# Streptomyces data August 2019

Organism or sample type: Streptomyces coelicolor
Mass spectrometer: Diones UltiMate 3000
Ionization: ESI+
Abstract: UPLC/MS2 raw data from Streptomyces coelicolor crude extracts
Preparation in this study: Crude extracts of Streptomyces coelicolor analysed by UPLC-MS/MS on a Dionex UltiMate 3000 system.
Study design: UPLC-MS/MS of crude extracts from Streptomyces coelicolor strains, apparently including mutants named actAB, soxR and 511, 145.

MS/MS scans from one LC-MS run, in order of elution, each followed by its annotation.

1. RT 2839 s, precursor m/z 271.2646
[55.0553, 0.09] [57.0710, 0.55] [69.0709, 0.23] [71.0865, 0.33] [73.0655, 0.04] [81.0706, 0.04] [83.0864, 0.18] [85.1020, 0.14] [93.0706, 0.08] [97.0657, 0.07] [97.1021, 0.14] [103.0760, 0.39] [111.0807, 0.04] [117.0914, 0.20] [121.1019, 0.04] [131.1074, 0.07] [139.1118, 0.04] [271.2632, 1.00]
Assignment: C17H35O2+; most likely C17H34O2 as [M+H]+. No structure assigned. Confidence 0.98.
Peaks: m/z 55.0553 C4H7+; m/z 57.0710 C4H9+; m/z 69.0709 C5H9+; m/z 71.0865 C5H11+; m/z 73.0655 C4H9O+; m/z 81.0706 C6H9+; m/z 83.0864 C6H11+; m/z 85.1020 C6H13+; m/z 93.0706 C7H9+; m/z 97.0657 C6H9O+; m/z 97.1021 C7H13+; m/z 103.0760 C5H11O2+; m/z 111.0807 C7H11O+; m/z 117.0914 C6H13O2+; m/z 121.1019 C9H13+; m/z 131.1074 C7H15O2+; m/z 139.1118 C9H15O+; m/z 271.2632 precursor
Candidates for C17H34O2 [M+H]+, with the chance of each: Methyl hexadecanoate, CCCCCCCCCCCCCCCC(=O)OC (0.38); none of these (0.62)

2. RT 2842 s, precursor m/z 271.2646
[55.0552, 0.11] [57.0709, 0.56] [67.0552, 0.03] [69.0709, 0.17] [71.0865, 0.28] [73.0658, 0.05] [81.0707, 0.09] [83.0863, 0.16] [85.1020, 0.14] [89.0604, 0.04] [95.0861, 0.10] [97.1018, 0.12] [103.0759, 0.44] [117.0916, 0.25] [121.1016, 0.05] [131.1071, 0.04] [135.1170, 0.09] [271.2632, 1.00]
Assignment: C17H35O2+; most likely C17H34O2 as [M+H]+. No structure assigned. Confidence 0.99.
Peaks: m/z 55.0552 C4H7+; m/z 57.0709 C4H9+; m/z 67.0552 C5H7+; m/z 69.0709 C5H9+; m/z 71.0865 C5H11+; m/z 73.0658 C4H9O+; m/z 81.0707 C6H9+; m/z 83.0863 C6H11+; m/z 85.1020 C6H13+; m/z 95.0861 C7H11+; m/z 97.1018 C7H13+; m/z 103.0759 C5H11O2+; m/z 117.0916 C6H13O2+; m/z 121.1016 C9H13+; m/z 131.1071 C7H15O2+; m/z 135.1170 C10H15+; m/z 271.2632 precursor
Candidates for C17H34O2 [M+H]+, with the chance of each: Methyl hexadecanoate, CCCCCCCCCCCCCCCC(=O)OC (0.38); none of these (0.62)

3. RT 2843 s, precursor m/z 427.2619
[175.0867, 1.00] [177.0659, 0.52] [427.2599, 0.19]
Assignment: No confident match or formula.

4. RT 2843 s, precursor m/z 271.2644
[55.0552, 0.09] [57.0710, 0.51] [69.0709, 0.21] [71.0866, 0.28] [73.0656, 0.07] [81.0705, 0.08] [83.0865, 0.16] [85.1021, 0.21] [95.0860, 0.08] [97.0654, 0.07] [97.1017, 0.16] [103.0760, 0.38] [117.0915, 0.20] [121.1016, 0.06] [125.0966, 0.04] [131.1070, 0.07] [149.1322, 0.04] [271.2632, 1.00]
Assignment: C17H35O2+; most likely C17H34O2 as [M+H]+. No structure assigned. Confidence 0.99.
Peaks: m/z 55.0552 C4H7+; m/z 57.0710 C4H9+; m/z 69.0709 C5H9+; m/z 71.0866 C5H11+; m/z 73.0656 C4H9O+; m/z 81.0705 C6H9+; m/z 83.0865 C6H11+; m/z 85.1021 C6H13+; m/z 95.0860 C7H11+; m/z 97.0654 C6H9O+; m/z 97.1017 C7H13+; m/z 103.0760 C5H11O2+; m/z 117.0915 C6H13O2+; m/z 121.1016 C9H13+; m/z 125.0966 C8H13O+; m/z 131.1070 C7H15O2+; m/z 271.2632 precursor
Candidates for C17H34O2 [M+H]+, with the chance of each: Methyl hexadecanoate, CCCCCCCCCCCCCCCC(=O)OC (0.38); none of these (0.62)

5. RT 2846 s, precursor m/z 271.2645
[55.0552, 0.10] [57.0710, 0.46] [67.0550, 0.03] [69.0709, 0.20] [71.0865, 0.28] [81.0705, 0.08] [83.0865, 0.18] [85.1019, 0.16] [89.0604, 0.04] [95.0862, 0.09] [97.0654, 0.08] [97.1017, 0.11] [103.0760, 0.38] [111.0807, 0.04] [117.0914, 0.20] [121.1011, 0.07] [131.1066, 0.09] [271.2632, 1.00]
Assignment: C17H35O2+; most likely C17H34O2 as [M+H]+. No structure assigned. Likely class: Fatty Acyls. Confidence 0.98.
Peaks: m/z 55.0552 C4H7+; m/z 57.0710 C4H9+; m/z 67.0550 C5H7+; m/z 69.0709 C5H9+; m/z 71.0865 C5H11+; m/z 81.0705 C6H9+; m/z 83.0865 C6H11+; m/z 85.1019 C6H13+; m/z 95.0862 C7H11+; m/z 97.0654 C6H9O+; m/z 97.1017 C7H13+; m/z 103.0760 C5H11O2+; m/z 111.0807 C7H11O+; m/z 117.0914 C6H13O2+; m/z 121.1011 C9H13+; m/z 131.1066 C7H15O2+; m/z 271.2632 precursor
Candidates for C17H34O2 [M+H]+, with the chance of each: Methyl hexadecanoate, CCCCCCCCCCCCCCCC(=O)OC (0.38); none of these (0.62)

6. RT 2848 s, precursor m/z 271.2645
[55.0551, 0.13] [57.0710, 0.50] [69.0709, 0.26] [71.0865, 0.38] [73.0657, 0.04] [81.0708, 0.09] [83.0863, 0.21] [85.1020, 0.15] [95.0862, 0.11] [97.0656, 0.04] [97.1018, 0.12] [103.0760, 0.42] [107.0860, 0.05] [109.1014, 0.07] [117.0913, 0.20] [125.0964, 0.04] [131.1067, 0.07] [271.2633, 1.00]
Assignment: C17H35O2+; most likely C17H34O2 as [M+H]+. No structure assigned. Confidence 0.98.
Peaks: m/z 55.0551 C4H7+; m/z 57.0710 C4H9+; m/z 69.0709 C5H9+; m/z 71.0865 C5H11+; m/z 73.0657 C4H9O+; m/z 81.0708 C6H9+; m/z 83.0863 C6H11+; m/z 85.1020 C6H13+; m/z 95.0862 C7H11+; m/z 97.0656 C6H9O+; m/z 97.1018 C7H13+; m/z 103.0760 C5H11O2+; m/z 107.0860 C8H11+; m/z 109.1014 C8H13+; m/z 117.0913 C6H13O2+; m/z 125.0964 C8H13O+; m/z 131.1067 C7H15O2+; m/z 271.2633 precursor
Candidates for C17H34O2 [M+H]+, with the chance of each: Methyl hexadecanoate, CCCCCCCCCCCCCCCC(=O)OC (0.38); none of these (0.62)

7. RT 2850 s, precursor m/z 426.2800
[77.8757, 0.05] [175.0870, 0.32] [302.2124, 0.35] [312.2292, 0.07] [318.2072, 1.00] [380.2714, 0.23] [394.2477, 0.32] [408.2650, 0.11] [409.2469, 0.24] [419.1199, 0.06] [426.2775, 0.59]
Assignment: Unassigned.

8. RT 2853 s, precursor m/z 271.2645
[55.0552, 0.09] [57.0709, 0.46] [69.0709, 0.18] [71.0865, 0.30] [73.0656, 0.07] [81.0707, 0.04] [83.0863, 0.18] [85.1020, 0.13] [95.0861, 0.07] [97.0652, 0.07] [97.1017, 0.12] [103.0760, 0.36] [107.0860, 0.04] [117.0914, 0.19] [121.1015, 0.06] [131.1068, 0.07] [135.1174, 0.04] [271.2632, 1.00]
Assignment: C17H35O2+; most likely C17H34O2 as [M+H]+. No structure assigned. Confidence 0.99.
Peaks: m/z 55.0552 C4H7+; m/z 57.0709 C4H9+; m/z 69.0709 C5H9+; m/z 71.0865 C5H11+; m/z 73.0656 C4H9O+; m/z 81.0707 C6H9+; m/z 83.0863 C6H11+; m/z 85.1020 C6H13+; m/z 95.0861 C7H11+; m/z 97.0652 C6H9O+; m/z 97.1017 C7H13+; m/z 103.0760 C5H11O2+; m/z 107.0860 C8H11+; m/z 117.0914 C6H13O2+; m/z 121.1015 C9H13+; m/z 131.1068 C7H15O2+; m/z 135.1174 C10H15+; m/z 271.2632 precursor
Candidates for C17H34O2 [M+H]+, with the chance of each: Methyl hexadecanoate, CCCCCCCCCCCCCCCC(=O)OC (0.38); none of these (0.62)

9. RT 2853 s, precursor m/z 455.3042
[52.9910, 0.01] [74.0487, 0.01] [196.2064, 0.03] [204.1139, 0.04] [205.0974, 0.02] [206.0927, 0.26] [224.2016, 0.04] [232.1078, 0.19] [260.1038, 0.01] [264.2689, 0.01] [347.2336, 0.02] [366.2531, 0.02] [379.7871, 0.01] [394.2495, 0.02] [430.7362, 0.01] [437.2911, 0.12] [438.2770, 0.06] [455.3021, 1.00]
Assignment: The ion is C26H39N4O3+. Confidence 0.90.
Peaks: m/z 196.2064 C13H26N+; m/z 204.1139 C11H14N3O+; m/z 206.0927 C10H12N3O2+; m/z 224.2016 C14H26NO+; m/z 260.1038 C13H14N3O3+; m/z 347.2336 C20H31N2O3+; m/z 438.2770 C26H36N3O3+ loss of NH3; m/z 455.3021 precursor

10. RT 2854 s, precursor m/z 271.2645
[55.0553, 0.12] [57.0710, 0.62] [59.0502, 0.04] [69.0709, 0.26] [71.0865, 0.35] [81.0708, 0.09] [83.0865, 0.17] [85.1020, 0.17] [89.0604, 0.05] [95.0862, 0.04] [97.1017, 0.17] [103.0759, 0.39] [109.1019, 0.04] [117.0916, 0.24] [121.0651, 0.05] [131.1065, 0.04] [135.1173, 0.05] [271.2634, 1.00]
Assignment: C17H35O2+; most likely C17H34O2 as [M+H]+. No structure assigned. Confidence 0.98.
Peaks: m/z 55.0553 C4H7+; m/z 57.0710 C4H9+; m/z 59.0502 C3H7O+; m/z 69.0709 C5H9+; m/z 71.0865 C5H11+; m/z 81.0708 C6H9+; m/z 83.0865 C6H11+; m/z 85.1020 C6H13+; m/z 95.0862 C7H11+; m/z 97.1017 C7H13+; m/z 103.0759 C5H11O2+; m/z 109.1019 C8H13+; m/z 117.0916 C6H13O2+; m/z 131.1065 C7H15O2+; m/z 135.1173 C10H15+; m/z 271.2634 precursor
Candidates for C17H34O2 [M+H]+, with the chance of each: Methyl hexadecanoate, CCCCCCCCCCCCCCCC(=O)OC (0.38); none of these (0.62)

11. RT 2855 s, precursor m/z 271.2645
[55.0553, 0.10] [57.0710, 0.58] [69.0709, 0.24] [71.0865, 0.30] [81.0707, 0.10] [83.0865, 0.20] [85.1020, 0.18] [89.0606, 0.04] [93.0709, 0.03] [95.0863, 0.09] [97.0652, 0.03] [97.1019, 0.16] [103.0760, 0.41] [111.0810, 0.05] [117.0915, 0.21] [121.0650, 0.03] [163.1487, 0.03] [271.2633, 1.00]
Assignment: C17H35O2+; most likely C17H34O2 as [M+H]+. No structure assigned. Confidence 0.97.
Peaks: m/z 55.0553 C4H7+; m/z 57.0710 C4H9+; m/z 69.0709 C5H9+; m/z 71.0865 C5H11+; m/z 81.0707 C6H9+; m/z 83.0865 C6H11+; m/z 85.1020 C6H13+; m/z 93.0709 C7H9+; m/z 95.0863 C7H11+; m/z 97.0652 C6H9O+; m/z 97.1019 C7H13+; m/z 103.0760 C5H11O2+; m/z 111.0810 C7H11O+; m/z 117.0915 C6H13O2+; m/z 271.2633 precursor
Candidates for C17H34O2 [M+H]+, with the chance of each: Methyl hexadecanoate, CCCCCCCCCCCCCCCC(=O)OC (0.38); none of these (0.62)

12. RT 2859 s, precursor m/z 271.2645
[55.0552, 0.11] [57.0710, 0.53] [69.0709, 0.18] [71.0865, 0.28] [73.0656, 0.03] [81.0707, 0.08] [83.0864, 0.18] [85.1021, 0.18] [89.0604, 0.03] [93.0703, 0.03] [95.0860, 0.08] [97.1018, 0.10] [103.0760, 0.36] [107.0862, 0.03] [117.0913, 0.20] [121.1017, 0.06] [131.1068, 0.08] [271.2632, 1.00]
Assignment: C17H35O2+; most likely C17H34O2 as [M+H]+. No structure assigned. Confidence 0.99.
Peaks: m/z 55.0552 C4H7+; m/z 57.0710 C4H9+; m/z 69.0709 C5H9+; m/z 71.0865 C5H11+; m/z 73.0656 C4H9O+; m/z 81.0707 C6H9+; m/z 83.0864 C6H11+; m/z 85.1021 C6H13+; m/z 93.0703 C7H9+; m/z 95.0860 C7H11+; m/z 97.1018 C7H13+; m/z 103.0760 C5H11O2+; m/z 107.0862 C8H11+; m/z 117.0913 C6H13O2+; m/z 121.1017 C9H13+; m/z 131.1068 C7H15O2+; m/z 271.2632 precursor
Candidates for C17H34O2 [M+H]+, with the chance of each: Methyl hexadecanoate, CCCCCCCCCCCCCCCC(=O)OC (0.38); none of these (0.62)

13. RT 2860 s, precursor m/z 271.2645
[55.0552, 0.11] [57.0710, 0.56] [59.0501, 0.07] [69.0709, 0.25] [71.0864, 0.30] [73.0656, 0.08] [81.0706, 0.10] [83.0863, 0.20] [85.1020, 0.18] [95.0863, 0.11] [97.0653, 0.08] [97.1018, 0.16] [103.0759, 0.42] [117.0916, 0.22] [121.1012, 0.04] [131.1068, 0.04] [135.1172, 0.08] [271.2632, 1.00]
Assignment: C17H35O2+; most likely C17H34O2 as [M+H]+. No structure assigned. Likely class: Fatty Acyls. Confidence 0.99.
Peaks: m/z 55.0552 C4H7+; m/z 57.0710 C4H9+; m/z 59.0501 C3H7O+; m/z 69.0709 C5H9+; m/z 71.0864 C5H11+; m/z 73.0656 C4H9O+; m/z 81.0706 C6H9+; m/z 83.0863 C6H11+; m/z 85.1020 C6H13+; m/z 95.0863 C7H11+; m/z 97.0653 C6H9O+; m/z 97.1018 C7H13+; m/z 103.0759 C5H11O2+; m/z 117.0916 C6H13O2+; m/z 121.1012 C9H13+; m/z 131.1068 C7H15O2+; m/z 135.1172 C10H15+; m/z 271.2632 precursor
Candidates for C17H34O2 [M+H]+, with the chance of each: Methyl hexadecanoate, CCCCCCCCCCCCCCCC(=O)OC (0.38); none of these (0.62)

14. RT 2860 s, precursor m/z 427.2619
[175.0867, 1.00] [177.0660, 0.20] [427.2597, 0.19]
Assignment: No confident match or formula.

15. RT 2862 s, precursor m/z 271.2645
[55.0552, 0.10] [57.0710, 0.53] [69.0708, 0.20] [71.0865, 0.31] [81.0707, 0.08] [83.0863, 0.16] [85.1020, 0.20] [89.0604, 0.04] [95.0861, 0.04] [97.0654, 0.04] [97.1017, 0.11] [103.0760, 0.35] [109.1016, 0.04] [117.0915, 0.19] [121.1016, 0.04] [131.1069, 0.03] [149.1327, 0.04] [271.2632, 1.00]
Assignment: C17H35O2+; most likely C17H34O2 as [M+H]+. No structure assigned. Confidence 0.99.
Peaks: m/z 55.0552 C4H7+; m/z 57.0710 C4H9+; m/z 69.0708 C5H9+; m/z 71.0865 C5H11+; m/z 81.0707 C6H9+; m/z 83.0863 C6H11+; m/z 85.1020 C6H13+; m/z 95.0861 C7H11+; m/z 97.0654 C6H9O+; m/z 97.1017 C7H13+; m/z 103.0760 C5H11O2+; m/z 109.1016 C8H13+; m/z 117.0915 C6H13O2+; m/z 121.1016 C9H13+; m/z 131.1069 C7H15O2+; m/z 149.1327 C11H17+; m/z 271.2632 precursor
Candidates for C17H34O2 [M+H]+, with the chance of each: Methyl hexadecanoate, CCCCCCCCCCCCCCCC(=O)OC (0.38); none of these (0.62)

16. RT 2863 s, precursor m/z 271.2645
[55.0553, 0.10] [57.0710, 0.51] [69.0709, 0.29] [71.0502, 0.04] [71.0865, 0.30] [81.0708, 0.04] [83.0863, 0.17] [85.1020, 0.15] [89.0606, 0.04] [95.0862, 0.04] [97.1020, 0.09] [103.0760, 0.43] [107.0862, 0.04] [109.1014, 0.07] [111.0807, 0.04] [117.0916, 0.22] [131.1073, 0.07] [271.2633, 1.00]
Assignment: C17H35O2+; most likely C17H34O2 as [M+H]+. No structure assigned. Confidence 0.99.
Peaks: m/z 55.0553 C4H7+; m/z 57.0710 C4H9+; m/z 69.0709 C5H9+; m/z 71.0502 C4H7O+; m/z 71.0865 C5H11+; m/z 81.0708 C6H9+; m/z 83.0863 C6H11+; m/z 85.1020 C6H13+; m/z 95.0862 C7H11+; m/z 97.1020 C7H13+; m/z 103.0760 C5H11O2+; m/z 107.0862 C8H11+; m/z 109.1014 C8H13+; m/z 111.0807 C7H11O+; m/z 117.0916 C6H13O2+; m/z 131.1073 C7H15O2+; m/z 271.2633 precursor
Candidates for C17H34O2 [M+H]+, with the chance of each: Methyl hexadecanoate, CCCCCCCCCCCCCCCC(=O)OC (0.38); none of these (0.62)

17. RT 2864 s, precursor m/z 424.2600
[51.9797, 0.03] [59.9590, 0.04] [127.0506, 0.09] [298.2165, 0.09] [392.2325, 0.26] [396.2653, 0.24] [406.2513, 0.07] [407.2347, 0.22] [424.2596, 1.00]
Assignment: Level 4: C20H39N3O4 | [M+K]+.
Peaks: m/z 127.0506 C5H7N2O2+; m/z 298.2165 C15H33KNO2+; m/z 392.2325 C19H35KN3O3+ loss of CH4O; m/z 396.2653 C19H39KN3O3+ loss of CO; m/z 407.2347 C20H36KN2O4+ loss of NH3; m/z 424.2596 precursor

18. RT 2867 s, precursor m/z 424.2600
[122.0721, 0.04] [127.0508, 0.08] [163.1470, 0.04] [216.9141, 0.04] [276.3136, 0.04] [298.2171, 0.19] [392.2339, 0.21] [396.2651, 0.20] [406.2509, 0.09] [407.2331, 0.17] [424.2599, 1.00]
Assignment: Level 4: C21H40NNaO4P+.
Peaks: m/z 392.2339 C20H36NNaO3P+ loss of CH4O; m/z 396.2651 C20H40NNaO3P+ loss of CO; m/z 406.2509 C21H38NNaO3P+ loss of H2O; m/z 407.2331 C21H37NaO4P+ loss of NH3; m/z 424.2599 precursor

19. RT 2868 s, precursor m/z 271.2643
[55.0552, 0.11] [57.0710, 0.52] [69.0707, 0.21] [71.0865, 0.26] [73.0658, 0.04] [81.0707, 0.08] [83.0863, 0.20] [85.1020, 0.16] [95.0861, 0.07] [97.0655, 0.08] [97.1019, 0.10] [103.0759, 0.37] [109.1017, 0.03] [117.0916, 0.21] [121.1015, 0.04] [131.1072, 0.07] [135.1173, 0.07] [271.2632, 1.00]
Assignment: C17H35O2+; most likely C17H34O2 as [M+H]+. No structure assigned. Confidence 0.99.
Peaks: m/z 55.0552 C4H7+; m/z 57.0710 C4H9+; m/z 69.0707 C5H9+; m/z 71.0865 C5H11+; m/z 73.0658 C4H9O+; m/z 81.0707 C6H9+; m/z 83.0863 C6H11+; m/z 85.1020 C6H13+; m/z 95.0861 C7H11+; m/z 97.0655 C6H9O+; m/z 97.1019 C7H13+; m/z 103.0759 C5H11O2+; m/z 109.1017 C8H13+; m/z 117.0916 C6H13O2+; m/z 121.1015 C9H13+; m/z 131.1072 C7H15O2+; m/z 135.1173 C10H15+; m/z 271.2632 precursor
Candidates for C17H34O2 [M+H]+, with the chance of each: Methyl hexadecanoate, CCCCCCCCCCCCCCCC(=O)OC (0.38); none of these (0.62)

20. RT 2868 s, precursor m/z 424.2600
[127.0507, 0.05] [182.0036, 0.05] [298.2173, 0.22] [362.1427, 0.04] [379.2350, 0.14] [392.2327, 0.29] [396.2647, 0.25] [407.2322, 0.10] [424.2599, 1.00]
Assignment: The ion is best explained as C20H39KN3O4+.
Peaks: m/z 127.0507 C5H7N2O2+; m/z 298.2173 C15H33KNO2+; m/z 392.2327 C19H35KN3O3+ loss of CH4O; m/z 396.2647 C19H39KN3O3+ loss of CO; m/z 407.2322 C20H36KN2O4+ loss of NH3; m/z 424.2599 precursor
